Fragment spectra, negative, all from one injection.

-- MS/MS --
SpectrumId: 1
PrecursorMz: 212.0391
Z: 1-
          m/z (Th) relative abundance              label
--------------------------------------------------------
           79.9572                 37
           80.9650                 39            HO3S-
          132.0451                 24
          167.9627                 51
          182.0283                 28
          194.0798                 21
          197.0152                929       C8H7NO3S-•
          212.0387               1000 C9H10NO3S- (precursor)
Composition C9H10NO3S-; not identified further. Collision energy 20.

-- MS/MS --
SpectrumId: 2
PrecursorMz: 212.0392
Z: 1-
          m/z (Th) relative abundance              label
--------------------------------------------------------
           79.9571                  6
           80.9648                 10
          167.9626                 21
          168.0747                 12
          182.0283                 10        C8H8NO2S-
          194.0801                 25
          197.0152                251       C8H7NO3S-•
          197.0415                  5
          212.0387               1000 C9H10NO3S- (precursor)
Composition C9H10NO3S-; not identified further. Collision energy 15.

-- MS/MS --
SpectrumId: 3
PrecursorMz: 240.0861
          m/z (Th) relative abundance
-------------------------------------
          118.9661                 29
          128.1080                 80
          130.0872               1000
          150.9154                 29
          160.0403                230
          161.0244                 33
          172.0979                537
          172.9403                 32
Unknown. Collision energy 30.

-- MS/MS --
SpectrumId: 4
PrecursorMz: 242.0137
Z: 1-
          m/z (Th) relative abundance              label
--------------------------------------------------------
           79.9572                 24
          162.0560               1000         C9H8NO2-
          242.0131                 70 C9H8NO5S- (precursor)
Ion C9H8NO5S-, likely [M-H]- of C9H9NO5S; structure open. Class: Organic sulfuric acids and derivatives. Collision energy 30.

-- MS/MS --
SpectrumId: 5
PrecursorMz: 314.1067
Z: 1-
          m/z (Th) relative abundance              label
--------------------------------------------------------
           79.9566                 98
           93.0338                400           C6H5O-
           97.0651                 83           C6H9O-
          234.1496               1000       C14H20NO2-
          235.1532                122
Ion C14H20NO5S-, likely [M-H]- of C14H21NO5S; structure open. Class: Organic sulfuric acids and derivatives. Collision energy 50.
Possible structures for C14H21NO5S [M-H]- (probability): 0.49 CNCC1CCCCC1(O)c1cccc(OS(=O)(=O)O)c1 | 0.51 not listed

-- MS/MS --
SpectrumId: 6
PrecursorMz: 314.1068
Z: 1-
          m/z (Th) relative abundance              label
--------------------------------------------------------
           79.9566                 48
          137.0237                 13
          234.1496                640       C14H20NO2-
          235.1531                 75
          314.1067               1000 C14H20NO5S- (precursor)
Ion C14H20NO5S-, likely [M-H]- of C14H21NO5S; structure open. Class: Organic sulfuric acids and derivatives. Collision energy 30.
Possible structures for C14H21NO5S [M-H]- (probability): 0.49 CNCC1CCCCC1(O)c1cccc(OS(=O)(=O)O)c1 | 0.51 not listed

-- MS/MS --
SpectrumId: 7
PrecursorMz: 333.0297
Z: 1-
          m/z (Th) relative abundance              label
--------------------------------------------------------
          253.0719               1000        C12H13O6-
          333.0289                 92 C12H13O9S- (precursor)
Ion C12H13O9S-, likely [M-H]- of C12H14O9S; structure open. Collision energy 25.
Possible structures for C12H14O9S [M-H]- (probability): 0.07 O=C(C=Cc1ccc(O)c(O)c1)OCC(CO)OS(=O)(=O)O (in silico) | 0.05 O=C(C=Cc1ccc(O)c(O)c1)OCC(O)COS(=O)(=O)O (in silico) | 0.88 not listed

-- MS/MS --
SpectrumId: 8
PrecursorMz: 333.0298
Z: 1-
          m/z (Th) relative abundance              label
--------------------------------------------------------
          135.0451                 66          C8H7O2-
          161.0244                 51          C9H5O3-
          179.0350                 34
          187.0070                 20
          253.0720               1000        C12H13O6-
Ion C12H13O9S-, likely [M-H]- of C12H14O9S; structure open. Collision energy 30.
Possible structures for C12H14O9S [M-H]- (probability): 0.07 O=C(C=Cc1ccc(O)c(O)c1)OCC(CO)OS(=O)(=O)O (in silico) | 0.05 O=C(C=Cc1ccc(O)c(O)c1)OCC(O)COS(=O)(=O)O (in silico) | 0.88 not listed

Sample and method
Study organism: Homo sapiens
Data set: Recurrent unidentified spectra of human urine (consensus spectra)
